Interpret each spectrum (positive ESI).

spec = Spectrum(title="S1", precursor_charge="1+", pepmass=742.5381, ions={64.9179: 2, 65.0099: 2, 72.0814: (6, "C4H10N+"), 129.9396: 2, 146.0329: 2, 151.9023: 2, 170.0579: (21, "C4H13NO4P+"), 184.0735: (21, "C5H15NO4P+"), 528.7776: 10, 546.7901: 11, 573.4363: 3, 573.4876: (100, "C37H65O4+"), 614.2863: 2, 712.8491: 8})
Call: Ion C41H77NO8P+, likely [M+H]+ of C41H76NO8P; structure open. Confidence 0.96. tR 11.9 min.

spec = Spectrum(title="S2", precursor_charge="1+", pepmass=806.5694, ions={116.0708: (40, "C5H10NO2+"), 117.0741: 4, 184.0733: (100, "C5H15NO4P+"), 575.5038: (8, "C37H67O4+"), 576.5065: 54, 712.8888: 2, 719.4504: 1, 806.5703: (4, "C46H81NO8P+ (precursor)")})
Call: Lipid: PC 38:6 (C46H80NO8P, [M+H]+). tR 12.0 min.

spec = Spectrum(title="S3", precursor_charge="1+", pepmass=784.5123, ions={62.0535: 2, 64.9452: 2, 116.0707: (21, "C5H10NO2+"), 184.0733: (100, "C5H15NO4P+"), 185.0767: 26, 186.0777: 5, 207.9982: 16, 236.0291: 27, 272.0268: 2, 332.3384: 2, 373.2270: 2, 378.7795: 2, 577.5102: 2, 712.8946: 10})
Call: Lipid PS 36:4 (C42H74NO10P, [M+H]+); chains and positions are not fixed. Confidence 0.93. tR 12.2 min.

spec = Spectrum(title="S4", precursor_charge="1+", pepmass=806.5694, ions={88.0726: 1, 116.0707: (69, "C5H10NO2+"), 117.0741: 6, 170.0577: 2, 184.0733: (100, "C5H15NO4P+"), 218.8560: 1, 341.8652: 2, 355.2863: 2, 575.5024: (16, "C37H67O4+"), 576.5063: 95, 637.5375: 2, 713.0009: 4, 719.4462: 2, 806.5667: (6, "C46H81NO8P+ (precursor)")})
Call: phosphatidylcholine; PC 38:6; C46H80NO8P; [M+H]+. Only the total of carbons and double bonds is known. tR 12.3 min.

spec = Spectrum(title="S5", precursor_charge="1+", pepmass=836.5436, ions={64.9229: 5, 64.9613: 4, 72.0812: (5, "C4H10N+"), 184.0733: 86, 185.0770: 21, 207.8712: 5, 576.5071: 8, 586.6705: 5, 606.8347: 5, 651.5338: 100, 712.6022: 11, 738.4983: 6})
Call: [M+H]+ of PS 40:6, C46H78NO10P (rule-based lipid annotation). tR 12.3 min.

spec = Spectrum(title="S6", precursor_charge="1+", pepmass=806.5694, ions={116.0708: (67, "C5H10NO2+"), 117.0741: 9, 184.0733: (54, "C5H15NO4P+"), 575.5029: (16, "C37H67O4+"), 576.5065: 100, 637.5391: 1, 665.5115: 3, 712.8997: 2, 806.5651: (2, "C46H81NO8P+ (precursor)")})
Call: Lipid: PC 38:6 (C46H80NO8P, [M+H]+). tR 12.3 min.

spec = Spectrum(title="S7", precursor_charge="1+", pepmass=813.6844, ions={64.9717: 5, 64.9956: 6, 80.9630: 6, 114.1474: 6, 117.8721: 6, 156.1034: 6, 184.0733: (100, "C5H15NO4P+"), 235.9928: 42, 578.5190: 9, 712.1990: 30})
Call: Level 3: SM 42:2;O2 | C47H93N2O6P | [M+H]+. Sum composition; the individual chains are not resolved. tR 12.3 min.

spec = Spectrum(title="S8", precursor_charge="1+", pepmass=840.5749, ions={83.0859: 1, 95.0859: 1, 109.1015: 1, 239.2364: 1, 240.2401: 2, 265.2531: 1, 266.2560: 2, 341.3052: 4, 577.5191: (10, "C37H69O4+"), 578.5221: 58, 579.5253: 46, 580.5284: 100, 651.5342: 45, 712.1430: 1})
Call: Fragments are those of a phosphatidylglycerol (or its isomer BMP). Mass fits PG 40:6, C46H79O10P, as [M+NH4]+. Sum composition; the individual chains are not resolved. tR 12.4 min.

spec = Spectrum(title="S9", precursor_charge="1+", pepmass=806.5694, ions={72.0813: (7, "C4H10N+"), 116.0708: (70, "C5H10NO2+"), 117.0741: 7, 170.0576: (5, "C4H13NO4P+"), 184.0733: (63, "C5H15NO4P+"), 355.2842: (10, "C21H39O4+"), 381.2987: 7, 383.3155: 3, 575.5033: (17, "C37H67O4+"), 576.5066: 100, 577.5193: (10, "C37H69O4+"), 637.5399: 18, 665.5128: 2, 806.5643: (2, "C46H81NO8P+ (precursor)")})
Call: Level 3: PC 38:6 | C46H80NO8P | [M+H]+. Only the total of carbons and double bonds is known. tR 12.4 min.

spec = Spectrum(title="S10", precursor_charge="1+", pepmass=784.5123, ions={116.0709: 3, 184.0734: (100, "C5H15NO4P+"), 185.0768: 21, 186.0779: 8, 222.0138: 18, 236.0297: 5, 244.8966: 1, 664.4672: 1, 683.4623: 1, 712.7585: 3})
Call: Lipid PS 36:4 (C42H74NO10P, [M+H]+); chains and positions are not fixed. Confidence 0.93. tR 12.4 min.

spec = Spectrum(title="S11", precursor_charge="1+", pepmass=813.6844, ions={65.0256: 8, 65.0398: 6, 81.9837: 5, 132.1373: 6, 184.0733: (100, "C5H15NO4P+"), 235.9923: 11, 253.8379: 6, 271.1090: (6, "C13H20O4P+"), 332.8561: 6, 367.0798: 6, 420.1131: 6, 522.3288: 7, 712.8268: 20, 770.1166: 6})
Call: Lipid: SM 42:2;O2 (C47H93N2O6P, [M+H]+). tR 12.4 min.

spec = Spectrum(title="S12", precursor_charge="1+", pepmass=840.5749, ions={341.3049: (8, "C21H41O3+"), 577.5197: 2, 578.5222: 13, 579.5256: 10, 580.5286: 20, 651.5342: 100})
Call: PG 40:6, C46H79O10P, [M+NH4]+; phosphatidylglycerol (or its isomer BMP) by its class-specific fragments. Only the total of carbons and double bonds is known. tR 12.4 min.

spec = Spectrum(title="S13", precursor_charge="1+", pepmass=806.5694, ions={72.0813: (26, "C4H10N+"), 116.0708: (45, "C5H10NO2+"), 170.0577: (22, "C4H13NO4P+"), 184.0733: (100, "C5H15NO4P+"), 211.9101: 28, 353.2685: (11, "C21H37O4+"), 355.2842: (30, "C21H39O4+"), 381.3002: (19, "C23H41O4+"), 383.3166: (12, "C23H43O4+"), 575.5024: (7, "C37H67O4+"), 576.5062: 64, 577.5190: (31, "C37H69O4+"), 637.5401: 67, 806.5642: (8, "C46H81NO8P+ (precursor)")})
Call: Fragments are those of a phosphatidylcholine. Mass fits PC 38:6, C46H80NO8P, as [M+H]+. Sum composition; the individual chains are not resolved. tR 12.5 min.

spec = Spectrum(title="S14", precursor_charge="1+", pepmass=806.5694, ions={72.0813: (6, "C4H10N+"), 116.0707: (8, "C5H10NO2+"), 170.0576: (5, "C4H13NO4P+"), 184.0732: (100, "C5H15NO4P+"), 353.2691: 2, 355.2839: (7, "C21H39O4+"), 381.2998: (4, "C23H41O4+"), 383.3159: 4, 575.5034: 2, 576.5071: 11, 577.5165: 6, 590.5209: 2, 637.5404: 13, 806.5679: (7, "C46H81NO8P+ (precursor)")})
Call: phosphatidylcholine; PC 38:6; C46H80NO8P; [M+H]+. tR 12.5 min.

spec = Spectrum(title="S15", precursor_charge="1+", pepmass=740.5225, ions={72.0810: 3, 192.0037: 3, 211.9010: 8, 211.9147: 47, 211.9350: 7, 211.9438: 8, 211.9522: 7, 211.9606: 4, 551.5030: (60, "C35H67O4+"), 557.4534: 3, 599.5033: (100, "C39H67O4+"), 625.5141: 8, 681.4455: 7, 740.5162: (12, "C41H75NO8P+ (precursor)")})
Call: [M+H]+ of PE 36:4, C41H74NO8P (rule-based lipid annotation). tR 12.5 min.

spec = Spectrum(title="S16", precursor_charge="1+", pepmass=813.6844, ions={62.9933: 4, 77.9291: 4, 141.0273: 4, 184.0732: (75, "C5H15NO4P+"), 211.9120: 100, 211.9332: 13, 211.9419: 18, 211.9505: 13, 211.9586: 11, 224.8900: 4, 250.8552: 4, 280.9310: 4, 527.2824: 4, 541.7296: 4})
Call: Fragments are those of a sphingomyelin. Mass fits SM 42:2;O2, C47H93N2O6P, as [M+H]+. tR 12.6 min.

spec = Spectrum(title="S17", precursor_charge="1+", pepmass=740.5225, ions={52.9404: 2, 53.9131: 2, 238.0998: 3, 492.2032: 3, 551.5038: (38, "C35H67O4+"), 599.5025: (100, "C39H67O4+"), 625.5142: 7, 681.4435: 6, 712.8864: 6, 740.5153: (14, "C41H75NO8P+ (precursor)")})
Call: [M+H]+ of PE 36:4, C41H74NO8P (rule-based lipid annotation). tR 12.6 min.

spec = Spectrum(title="S18", precursor_charge="1+", pepmass=840.5749, ions={211.8996: 11, 211.9133: 54, 211.9336: 6, 211.9421: 9, 211.9506: 7, 211.9590: 5, 211.9677: 3, 341.3041: 4, 580.5260: 4, 651.4738: (4, "C38H68O6P+"), 651.5345: 100, 653.5406: 4, 655.5439: (7, "C39H76O5P+"), 742.4490: 23})
Call: [M+NH4]+ of PG 40:6, C46H79O10P (rule-based lipid annotation). tR 12.8 min.

spec = Spectrum(title="S19", precursor_charge="1+", pepmass=840.5749, ions={76.9972: 3, 113.1258: 4, 184.0732: 4, 341.3046: (4, "C21H41O3+"), 477.3281: 3, 546.7869: 5, 578.5237: 4, 579.5266: 4, 580.5262: 5, 651.5341: 100, 653.5424: 4, 655.5454: 13, 712.7615: 11, 742.4480: 32})
Call: PG 40:6, C46H79O10P, [M+NH4]+; phosphatidylglycerol (or its isomer BMP) by its class-specific fragments. Sum composition; the individual chains are not resolved. tR 12.8 min.

spec = Spectrum(title="S20", precursor_charge="1+", pepmass=788.5436, ions={77.0730: 5, 89.0029: 5, 103.9551: 5, 116.0709: (30, "C5H10NO2+"), 184.0735: 30, 192.0968: 4, 207.9982: 10, 210.0034: 5, 332.1855: (5, "C19H26NO4+"), 575.5034: (100, "C37H67O4+"), 590.6281: 5, 599.0542: 6, 603.5345: (90, "C39H71O4+"), 713.2351: 21})
Call: phosphatidylserine; PS 36:2; C42H78NO10P; [M+H]+. tR 12.8 min.

spec = Spectrum(title="S21", precursor_charge="1+", pepmass=840.5749, ions={59.9464: 5, 184.0735: 7, 224.1446: (6, "C16H18N+"), 293.0581: (5, "C14H14O5P+"), 341.3047: (7, "C21H41O3+"), 364.3890: 5, 546.7896: 6, 550.7537: 6, 651.5346: 100, 655.5472: 9, 712.9286: 15, 712.9921: 7, 742.4461: 23, 762.8789: 5})
Call: Level 3: PG 40:6 | C46H79O10P | [M+NH4]+. Only the total of carbons and double bonds is known. tR 12.8 min.

spec = Spectrum(title="S22", precursor_charge="1+", pepmass=840.5749, ions={65.0288: 5, 65.0782: 5, 145.0156: 5, 173.1423: 5, 184.0728: 6, 292.1299: 6, 382.9838: 5, 546.7864: 9, 571.0112: 5, 651.5350: (100, "C43H71O4+"), 653.5366: 9, 655.5471: 7, 712.7744: 10, 742.4484: 36})
Call: phosphatidylglycerol (or its isomer BMP); PG 40:6; C46H79O10P; [M+NH4]+. Sum composition; the individual chains are not resolved. tR 12.8 min.

spec = Spectrum(title="S23", precursor_charge="1+", pepmass=742.5381, ions={54.0223: 5, 64.9174: 5, 65.0253: 4, 65.9634: 5, 170.0576: (24, "C4H13NO4P+"), 184.0732: (57, "C5H15NO4P+"), 219.1730: 5, 406.7661: 7, 417.0236: 5, 460.3191: (5, "C24H47NO5P+"), 573.4874: (100, "C37H65O4+"), 579.0419: 4, 595.4487: (5, "C35H64O5P+"), 712.9120: 10})
Call: Ion formula C41H77NO8P+; adduct and structure open. Confidence 0.99. tR 12.9 min.

spec = Spectrum(title="S24", precursor_charge="1+", pepmass=742.5381, ions={61.8936: 6, 146.9817: 8, 163.8453: 5, 170.0579: (12, "C4H13NO4P+"), 184.0734: (99, "C5H15NO4P+"), 431.2450: 6, 472.9982: 5, 573.4879: (100, "C37H65O4+"), 712.2401: 15})
Call: Ion C41H77NO8P+, likely [M+H]+ of C41H76NO8P; structure open. Likely class: Glycerophospholipids. Confidence 0.96. tR 12.9 min.

spec = Spectrum(title="S25", precursor_charge="1+", pepmass=815.7001, ions={67.0549: (9, "C5H7+"), 71.0860: (13, "C5H11+"), 95.0859: (22, "C7H11+"), 184.0734: (54, "C5H15NO4P+"), 203.1797: (11, "C15H23+"), 204.1830: 14, 341.3043: (48, "C21H41O3+"), 342.3086: 86, 343.3111: (70, "C23H39N2+"), 344.3122: 11, 628.5394: 41, 629.5397: (23, "C36H74N2O4P+"), 630.5447: 100, 712.7805: 16})
Call: Level 3: SM 42:1;O2 | C47H95N2O6P | [M+H]+. Sum composition; the individual chains are not resolved. tR 13.0 min.

spec = Spectrum(title="S26", precursor_charge="1+", pepmass=788.5436, ions={99.1015: 2, 184.0735: 10, 211.8944: 2, 211.9034: 17, 211.9172: 28, 211.9271: 7, 211.9427: 3, 277.9255: 1, 475.4379: 2, 575.5024: (6, "C37H67O4+"), 577.5200: 2, 603.5342: (100, "C39H71O4+")})
Call: phosphatidylserine; PS 36:2; C42H78NO10P; [M+H]+. tR 13.0 min.

spec = Spectrum(title="S27", precursor_charge="1+", pepmass=840.5749, ions={65.9342: 5, 184.0733: 8, 226.1848: 6, 328.1397: (6, "C15H22NO7+"), 392.4490: 7, 506.5236: 6, 547.4728: (7, "C35H63O4+"), 597.4853: (28, "C32H70O7P+"), 651.5322: (56, "C36H76O7P+"), 655.5453: 8, 712.6761: 17, 721.4795: (42, "C41H70O8P+"), 780.5514: 100, 830.1908: 7})
Call: Lipid: PG 40:6 (C46H79O10P, [M+NH4]+). tR 13.0 min.

spec = Spectrum(title="S28", precursor_charge="1+", pepmass=788.5436, ions={80.9717: 2, 87.9756: 2, 184.0735: 11, 185.0767: 2, 265.2534: 3, 361.7023: 2, 549.4872: (14, "C35H65O4+"), 575.5027: (15, "C37H67O4+"), 577.5164: 3, 603.5342: (100, "C39H71O4+"), 712.9678: 8})
Call: PS 36:2, C42H78NO10P, [M+H]+; phosphatidylserine by its class-specific fragments. tR 13.1 min.

spec = Spectrum(title="S29", precursor_charge="1+", pepmass=788.5436, ions={64.9948: 2, 65.0009: 3, 72.0813: (5, "C4H10N+"), 170.0575: (27, "C4H13NO4P+"), 184.0736: 18, 208.8922: 2, 287.1914: 3, 526.9314: 2, 532.0853: 2, 549.4878: (44, "C35H65O4+"), 575.5033: (100, "C37H67O4+"), 586.1556: 3, 603.5345: (71, "C39H71O4+"), 713.0583: 8})
Call: [M+H]+ of PS 36:2, C42H78NO10P (rule-based lipid annotation). tR 13.2 min.

spec = Spectrum(title="S30", precursor_charge="1+", pepmass=834.6007, ions={120.9662: 3, 184.0733: (58, "C5H15NO4P+"), 207.9981: 100, 341.3044: 2, 627.5349: (12, "C41H71O4+"), 649.5162: (27, "C36H74O7P+"), 712.5693: 1, 736.4768: 16, 747.4943: 6, 834.6014: (4, "C48H85NO8P+ (precursor)")})
Call: PC 40:6, C48H84NO8P, [M+H]+; phosphatidylcholine by its class-specific fragments. tR 13.2 min.

spec = Spectrum(title="S31", precursor_charge="1+", pepmass=816.5749, ions={72.0812: 3, 150.8596: 2, 157.9156: 2, 184.0734: 11, 203.1792: 2, 269.2269: 3, 288.9016: 2, 304.1388: 2, 341.3047: (29, "C21H41O3+"), 627.5345: (100, "C41H71O4+"), 631.5453: 3, 712.7834: 4, 712.8511: 4})
Call: PG 38:4, C44H79O10P, [M+NH4]+; phosphatidylglycerol (or its isomer BMP) by its class-specific fragments. tR 13.2 min.

spec = Spectrum(title="S32", precursor_charge="1+", pepmass=788.5436, ions={72.0814: (6, "C4H10N+"), 170.0577: (25, "C4H13NO4P+"), 184.0735: (5, "C5H15NO4P+"), 284.8879: 1, 549.4868: (5, "C35H65O4+"), 575.5034: (100, "C37H67O4+"), 603.5355: (22, "C39H71O4+"), 713.1652: 3})
Call: Lipid PS 36:2 (C42H78NO10P, [M+H]+); chains and positions are not fixed. Confidence 0.94. tR 13.2 min.

spec = Spectrum(title="S33", precursor_charge="1+", pepmass=738.5068, ions={120.9662: 10, 145.9977: 2, 164.0082: (100, "C2H8NNaO4P+"), 441.2383: 2, 484.2806: 1, 575.5030: 15, 597.4849: (51, "C37H66NaO4+"), 615.4951: 3, 695.4615: (45, "C37H69NaO8P+ (C2H5N lost)"), 738.5038: (65, "C39H74NNaO8P+ (precursor)")})
Call: Ion C39H74NNaO8P+, likely [M+Na]+ of C39H74NO8P; structure open. Confidence 0.94. tR 13.3 min.

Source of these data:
Sample origin: Saccharomyces cerevisiae
Mass spectrometer: Q Exactive
Sample: material: yeast lipid extract spiked with target lipid standards; method: LC-MS PRM, Q Exactive HF, C18 reverse phase
Study: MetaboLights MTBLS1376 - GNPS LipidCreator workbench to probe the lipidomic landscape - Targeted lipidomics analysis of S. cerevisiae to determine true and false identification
